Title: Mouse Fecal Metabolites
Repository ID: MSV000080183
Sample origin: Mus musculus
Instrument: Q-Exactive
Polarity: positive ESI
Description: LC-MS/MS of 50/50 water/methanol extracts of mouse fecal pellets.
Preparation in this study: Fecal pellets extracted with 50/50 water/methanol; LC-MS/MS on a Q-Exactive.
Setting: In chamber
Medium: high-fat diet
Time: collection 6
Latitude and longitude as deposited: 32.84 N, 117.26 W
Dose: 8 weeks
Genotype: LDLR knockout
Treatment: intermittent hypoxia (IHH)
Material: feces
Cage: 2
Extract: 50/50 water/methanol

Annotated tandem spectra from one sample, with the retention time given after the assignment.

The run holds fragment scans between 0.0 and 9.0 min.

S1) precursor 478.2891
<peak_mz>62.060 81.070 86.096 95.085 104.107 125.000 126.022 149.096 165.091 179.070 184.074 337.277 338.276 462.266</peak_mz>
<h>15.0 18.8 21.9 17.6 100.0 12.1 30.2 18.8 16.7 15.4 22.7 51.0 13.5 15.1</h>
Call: Ion formula C23H45NO7P+; adduct and structure open. Confidence 0.97. It comes off at 5.1 min.
Peaks: 62.060 = C2H8NO+; 81.070 = C6H9+; 86.096 = C5H12N+; 95.085 = C7H11+; 104.107 = C5H14NO+; 125.000 = C2H6O4P+; 149.096 = C10H13O+; 165.091 = C10H13O2+; 179.070 = C10H11O3+; 184.074 = C5H15NO4P+

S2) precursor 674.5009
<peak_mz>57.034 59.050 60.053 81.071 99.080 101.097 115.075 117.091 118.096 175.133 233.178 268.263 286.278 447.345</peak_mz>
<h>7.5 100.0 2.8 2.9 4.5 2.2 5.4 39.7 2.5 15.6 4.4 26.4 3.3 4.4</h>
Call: Ion formula C33H72NO12+; adduct and structure open. Likely class: Organooxygen compounds. Confidence 0.99. It comes off at 4.8 min.
Peaks: 57.034 = C3H5O+; 59.050 = C3H7O+; 99.080 = C6H11O+; 115.075 = C6H11O2+; 117.091 = C6H13O2+; 175.133 = C9H19O3+; 268.263 = C17H34NO+

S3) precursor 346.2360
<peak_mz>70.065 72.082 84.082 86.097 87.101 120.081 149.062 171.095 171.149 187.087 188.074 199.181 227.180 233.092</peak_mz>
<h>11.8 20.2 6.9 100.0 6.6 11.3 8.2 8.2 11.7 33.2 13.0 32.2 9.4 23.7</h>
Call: Ion C16H32N3O5+, likely [M+H]+ of C16H31N3O5; structure open. Confidence 0.93. It comes off at 1.6 min.
Peaks: 70.065 = C4H8N+; 72.082 = C4H10N+; 84.082 = C5H10N+; 86.097 = C5H12N+; 120.081 = C8H10N+; 171.149 = C9H19N2O+ (loss of C7H13NO4); 187.087 = C11H11N2O+ (loss of C5H21NO4); 199.181 = C11H23N2O+ (loss of C5H9NO4)

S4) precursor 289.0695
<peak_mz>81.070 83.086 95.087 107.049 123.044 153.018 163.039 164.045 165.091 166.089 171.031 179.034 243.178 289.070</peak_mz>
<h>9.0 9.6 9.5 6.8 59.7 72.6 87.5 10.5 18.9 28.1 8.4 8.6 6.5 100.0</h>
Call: Ion C15H13O6+, likely [M+H]+ of C15H12O6; structure open. Likely class: Linear 1,3-diarylpropanoids. Confidence 0.97. It comes off at 3.3 min.
Peaks: 107.049 = C7H7O+ (loss of C8H6O5); 123.044 = C7H7O2+ (loss of C8H6O4); 153.018 = C7H5O4+ (loss of C8H8O2); 163.039 = C9H7O3+ (loss of C6H6O3); 179.034 = C9H7O4+ (loss of C6H6O2); 289.070 = C15H13O6+ (precursor)
Possible structures for C15H12O6 [M+H]+ (probability): 0.14 2',3,4,4',6'-pentahydroxychalcone, O=C(C=Cc1ccc(O)c(O)c1)c1c(O)cc(O)cc1O; 0.07 Eriodictyol, O=C1CC(c2ccc(O)c(O)c2)Oc2cc(O)cc(O)c21; 0.79 none of these

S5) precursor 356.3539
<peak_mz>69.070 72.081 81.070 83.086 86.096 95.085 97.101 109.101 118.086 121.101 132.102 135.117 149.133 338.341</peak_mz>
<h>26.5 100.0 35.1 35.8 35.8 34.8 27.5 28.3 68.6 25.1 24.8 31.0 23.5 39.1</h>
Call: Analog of FA 22:1; mass difference +17.0265, +H3N. That gives C22H46NO2+. Treat the relationship as a lead only. It comes off at 5.7 min.
Peaks: 69.070 = C5H9+; 72.081 = C4H10N+; 81.070 = C6H9+; 83.086 = C6H11+; 86.096 = C5H12N+; 95.085 = C7H11+; 97.101 = C7H13+; 109.101 = C8H13+; 121.101 = C9H13+; 135.117 = C10H15+; 149.133 = C11H17+; 338.341 = C22H44NO+ (loss of H2O)

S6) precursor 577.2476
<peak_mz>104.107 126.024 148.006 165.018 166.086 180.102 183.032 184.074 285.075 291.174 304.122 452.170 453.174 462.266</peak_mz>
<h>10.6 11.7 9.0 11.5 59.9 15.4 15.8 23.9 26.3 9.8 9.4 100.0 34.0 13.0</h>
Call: Ion C33H35F2N2O5+; neutral C33H34F2N2O5, RDBE 17; structure open. It comes off at 4.3 min.
Peaks: 104.107 = C5H14NO+; 148.006 = CH4F2NO5+; 285.075 = C16H13O5+; 452.170 = C26H24F2NO4+ (loss of C7H11NO)

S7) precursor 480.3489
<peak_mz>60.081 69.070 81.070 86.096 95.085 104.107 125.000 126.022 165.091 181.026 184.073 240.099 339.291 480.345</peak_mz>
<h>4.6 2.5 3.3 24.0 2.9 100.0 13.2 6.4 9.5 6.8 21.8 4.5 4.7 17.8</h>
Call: Ion formula C24H51NO6P+; adduct and structure open. Likely class: Glycerophospholipids. Confidence 1.00. It comes off at 5.3 min.
Peaks: 60.081 = C3H10N+; 86.096 = C5H12N+; 104.107 = C5H14NO+; 125.000 = C2H6O4P+; 165.091 = C10H13O2+; 181.026 = C5H10O5P+; 184.073 = C5H15NO4P+; 240.099 = C8H19NO5P+; 339.291 = C21H39O3+ (loss of C3H12NO3P); 480.345 = C24H51NO6P+ (precursor)

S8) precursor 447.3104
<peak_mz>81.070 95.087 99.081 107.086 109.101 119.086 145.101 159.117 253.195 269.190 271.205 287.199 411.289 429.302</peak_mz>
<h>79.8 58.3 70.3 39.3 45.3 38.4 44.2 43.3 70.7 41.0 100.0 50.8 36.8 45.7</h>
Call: Ion formula C27H43O5+; adduct and structure open. Confidence 1.00. It comes off at 3.3 min.
Peaks: 81.070 = C6H9+; 95.087 = C7H11+; 99.081 = C6H11O+; 107.086 = C8H11+; 109.101 = C8H13+; 119.086 = C9H11+; 145.101 = C11H13+; 159.117 = C12H15+; 253.195 = C19H25+ (loss of C8H18O5); 269.190 = C19H25O+ (loss of C8H18O4); 271.205 = C19H27O+ (loss of C8H16O4); 287.199 = C19H27O2+ (loss of C8H16O3); 411.289 = C27H39O3+ (loss of 2 H2O); 429.302 = C27H41O4+ (loss of H2O)

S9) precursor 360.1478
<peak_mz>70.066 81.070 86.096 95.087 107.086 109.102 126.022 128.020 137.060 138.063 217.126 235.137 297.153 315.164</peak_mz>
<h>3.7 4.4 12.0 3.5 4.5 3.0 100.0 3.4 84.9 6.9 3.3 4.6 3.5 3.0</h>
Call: Ion C16H26NO6S+, likely [M+H]+ of C16H25NO6S; structure open. Confidence 0.94. It comes off at 2.8 min.
Peaks: 81.070 = C6H9+; 86.096 = C5H12N+; 107.086 = C8H11+; 126.022 = C2H8NO3S+; 137.060 = C8H9O2+; 235.137 = C11H23O3S+ (loss of C5H3NO3)
Possible structures for C16H25NO6S [M+H]+ (probability): 0.19 COc1cc(CCCCCCC(=O)NCCS(=O)(=O)O)ccc1O (in silico); 0.81 none of these

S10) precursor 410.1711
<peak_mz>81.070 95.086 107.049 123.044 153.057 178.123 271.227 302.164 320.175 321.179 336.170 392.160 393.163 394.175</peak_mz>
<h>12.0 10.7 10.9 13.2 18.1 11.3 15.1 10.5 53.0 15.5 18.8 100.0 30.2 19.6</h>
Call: C20H23F3N3O3+ fits the precursor and fragments; [M+H]+ of C20H22F3N3O3. Structure not assigned. It comes off at 4.6 min.
Peaks: 81.070 = C6H9+; 95.086 = C7H11+; 123.044 = C7H7O2+; 153.057 = C11H7N+•; 302.164 = C17H21FN3O+ (loss of C3H2F2O2); 392.160 = C20H21F3N3O2+ (loss of H2O)

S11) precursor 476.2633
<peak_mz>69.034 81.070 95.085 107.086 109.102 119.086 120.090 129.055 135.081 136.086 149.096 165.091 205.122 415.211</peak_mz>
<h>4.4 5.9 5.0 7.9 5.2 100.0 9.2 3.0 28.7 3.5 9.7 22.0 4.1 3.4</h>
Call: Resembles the [M+NH4]+ spectrum of Eplerenone (COC(=O)C1C=C2CC(=O)CCC2(C)C23OC2CC2(C)C(CCC24CCC(=O)O4)C13, m/z 432.2381); the precursor differs by +C2H4O. That gives C26H34O7 ([M+NH4]+). The formula is firmer than the structure. It comes off at 4.9 min.
Peaks: 69.034 = C4H5O+; 107.086 = C8H11+; 119.086 = C9H11+; 129.055 = C6H9O3+; 135.081 = C9H11O+; 149.096 = C10H13O+; 415.211 = C24H31O6+ (loss of C2H7NO)

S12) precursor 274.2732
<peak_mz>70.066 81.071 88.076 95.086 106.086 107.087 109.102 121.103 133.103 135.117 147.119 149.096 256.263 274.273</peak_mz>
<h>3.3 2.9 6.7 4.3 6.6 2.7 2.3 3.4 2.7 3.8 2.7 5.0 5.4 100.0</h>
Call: Ion formula C16H36NO2+; adduct and structure open. Confidence 1.00. It comes off at 4.5 min.
Peaks: 81.071 = C6H9+ (loss of C10H27NO2); 95.086 = C7H11+ (loss of C9H25NO2); 135.117 = C10H15+ (loss of C6H21NO2); 256.263 = C16H34NO+ (loss of H2O); 274.273 = C16H36NO2+ (precursor)

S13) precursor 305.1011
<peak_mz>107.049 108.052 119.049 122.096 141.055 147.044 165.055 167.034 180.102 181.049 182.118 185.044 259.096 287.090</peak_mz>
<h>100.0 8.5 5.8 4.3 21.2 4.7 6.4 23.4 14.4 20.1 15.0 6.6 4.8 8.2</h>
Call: Ion C16H17O6+, likely [M+H]+ of C16H16O6; structure open. Confidence 1.00. It comes off at 3.6 min.
Peaks: 107.049 = C7H7O+ (loss of C9H10O5); 119.049 = C8H7O+ (loss of C8H10O5); 141.055 = C7H9O3+ (loss of C9H8O3); 147.044 = C9H7O2+ (loss of C7H10O4); 165.055 = C9H9O3+ (loss of C7H8O3); 167.034 = C8H7O4+ (loss of C8H10O2); 181.049 = C9H9O4+ (loss of C7H8O2); 185.044 = C8H9O5+ (loss of C8H8O); 259.096 = C15H15O4+ (loss of CH2O2); 287.090 = C16H15O5+ (loss of H2O)
Possible structures for C16H16O6 [M+H]+ (probability): 0.23 COc1cc(O)c(C(=O)C(O)Cc2ccc(O)cc2)c(O)c1; 0.09 COc1cc(O)cc(O)c1C(=O)C(O)Cc1ccc(O)cc1; 0.68 none of these

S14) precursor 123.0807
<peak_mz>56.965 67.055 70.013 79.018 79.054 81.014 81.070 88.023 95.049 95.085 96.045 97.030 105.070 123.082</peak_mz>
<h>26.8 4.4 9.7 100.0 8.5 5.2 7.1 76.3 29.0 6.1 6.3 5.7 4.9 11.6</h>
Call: Ion formula C8H11O+; adduct and structure open. May be an in-source fragment. Confidence 1.00. It comes off at 1.9 min.
Peaks: 67.055 = C5H7+ (loss of C3H4O); 79.018 = C5H3O+ (loss of C3H8); 79.054 = C6H7+ (loss of C2H4O); 81.070 = C6H9+ (loss of C2H2O); 95.049 = C6H7O+ (loss of C2H4); 95.085 = C7H11+ (loss of CO); 105.070 = C8H9+ (loss of H2O)

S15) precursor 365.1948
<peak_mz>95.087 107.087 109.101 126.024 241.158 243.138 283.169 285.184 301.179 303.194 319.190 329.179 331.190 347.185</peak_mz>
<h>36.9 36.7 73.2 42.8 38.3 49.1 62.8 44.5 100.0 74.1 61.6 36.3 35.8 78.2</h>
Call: Ion formula C20H29O6+; adduct and structure open. Confidence 0.99. It comes off at 3.1 min.
Peaks: 95.087 = C7H11+; 109.101 = C8H13+; 241.158 = C17H21O+ (loss of C3H8O5); 243.138 = C16H19O2+ (loss of C4H10O4); 283.169 = C19H23O2+ (loss of CH6O4); 285.184 = C19H25O2+ (loss of CH4O4); 301.179 = C19H25O3+ (loss of CH2O2 + H2O); 303.194 = C19H27O3+ (loss of CH2O3); 319.190 = C19H27O4+ (loss of CH2O2); 347.185 = C20H27O5+ (loss of H2O)

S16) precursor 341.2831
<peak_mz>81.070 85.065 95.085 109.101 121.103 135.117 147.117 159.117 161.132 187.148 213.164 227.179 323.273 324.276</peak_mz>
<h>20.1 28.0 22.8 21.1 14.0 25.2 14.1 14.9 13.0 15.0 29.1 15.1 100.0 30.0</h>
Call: Level 2: Lithocholic acid | C24H40O3 | [M+H-2H2O]+ | CC(CCC(=O)O)C1CCC2C3CCC4CC(O)CCC4(C)C3CCC12C. It comes off at 5.4 min.
Peaks: 81.070 = C6H9+; 85.065 = C5H9O+; 95.085 = C7H11+; 109.101 = C8H13+; 135.117 = C10H15+; 147.117 = C11H15+ (loss of C13H22O); 159.117 = C12H15+ (loss of C12H22O); 161.132 = C12H17+ (loss of C12H20O); 187.148 = C14H19+ (loss of C10H18O); 213.164 = C16H21+ (loss of C8H16O); 227.179 = C17H23+ (loss of C7H14O); 323.273 = C24H35+ (loss of H2O)

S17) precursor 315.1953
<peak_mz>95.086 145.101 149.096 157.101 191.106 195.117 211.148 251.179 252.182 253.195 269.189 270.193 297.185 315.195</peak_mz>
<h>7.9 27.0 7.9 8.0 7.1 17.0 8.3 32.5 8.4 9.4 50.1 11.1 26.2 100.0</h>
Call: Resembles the [M+H]+ spectrum of 9-hydroxy-7-(2-hydroxypropan-2-yl)-1,4a-dimethyl-2,3,4,9,10,10a-hexahydrophenanthrene-1-carboxylic acid (CC(C)(O)c1ccc2c(c1)C(O)CC1C(C)(C(=O)O)CCCC21C, m/z 333.2060); the precursor differs by -H2O. Ion formula C20H27O3+. The link is tentative. It comes off at 3.9 min.
Peaks: 95.086 = C7H11+; 145.101 = C11H13+ (loss of C9H14O3); 149.096 = C10H13O+ (loss of C10H14O2); 157.101 = C12H13+ (loss of C8H14O3); 195.117 = C15H15+ (loss of C5H12O3); 211.148 = C16H19+ (loss of C4H8O3); 251.179 = C19H23+ (loss of CH2O2 + H2O); 269.189 = C19H25O+ (loss of CH2O2); 297.185 = C20H25O2+ (loss of H2O); 315.195 = C20H27O3+ (precursor)

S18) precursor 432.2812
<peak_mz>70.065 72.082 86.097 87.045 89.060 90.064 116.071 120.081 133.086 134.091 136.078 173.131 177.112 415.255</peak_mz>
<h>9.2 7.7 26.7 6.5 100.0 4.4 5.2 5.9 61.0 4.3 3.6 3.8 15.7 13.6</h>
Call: Ion formula C18H42NO10+; adduct and structure open. Likely class: Organooxygen compounds. Confidence 1.00. It comes off at 2.2 min.
Peaks: 87.045 = C4H7O2+; 89.060 = C4H9O2+; 133.086 = C6H13O3+; 177.112 = C8H17O4+; 415.255 = C18H39O10+ (loss of NH3)

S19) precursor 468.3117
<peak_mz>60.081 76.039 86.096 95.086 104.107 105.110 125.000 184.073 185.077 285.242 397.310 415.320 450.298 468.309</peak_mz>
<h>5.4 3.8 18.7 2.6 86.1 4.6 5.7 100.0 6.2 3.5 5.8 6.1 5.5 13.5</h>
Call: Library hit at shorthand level: LPC 14:0 | C22H47NO7P | [M]+. Branching and the place of the chain on the backbone are not determined. It comes off at 5.0 min.
Peaks: 60.081 = C3H10N+; 86.096 = C5H12N+; 104.107 = C5H14NO+; 125.000 = C2H6O4P+; 184.073 = C5H15NO4P+; 285.242 = C17H33O3+ (loss of C5H14NO4P); 450.298 = C22H45NO6P+ (loss of H2O); 468.309 = C22H47NO7P+ (precursor)

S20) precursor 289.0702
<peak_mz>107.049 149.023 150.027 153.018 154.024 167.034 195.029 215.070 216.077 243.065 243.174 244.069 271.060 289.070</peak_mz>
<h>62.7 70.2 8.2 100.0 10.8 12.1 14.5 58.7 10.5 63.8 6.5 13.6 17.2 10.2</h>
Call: [M+H]+ of Dihydrokaempferol (C15H12O6); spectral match. O=C1c2c(O)cc(O)cc2OC(c2ccc(O)cc2)C1O Isomers are not excluded. It comes off at 3.0 min.
Peaks: 107.049 = C7H7O+ (loss of C8H6O5); 149.023 = C8H5O3+ (loss of C7H8O3); 153.018 = C7H5O4+ (loss of C8H8O2); 167.034 = C8H7O4+ (loss of C7H6O2); 195.029 = C9H7O5+ (piece *C1Oc2cc(O)cc(O)c2C(=O)C1O); 215.070 = C13H11O3+ (loss of C2H2O3); 216.077 = C13H12O3+•; 243.065 = C14H11O4+ (loss of CH2O2); 271.060 = C15H11O5+ (loss of H2O); 289.070 = C15H13O6+ (precursor)
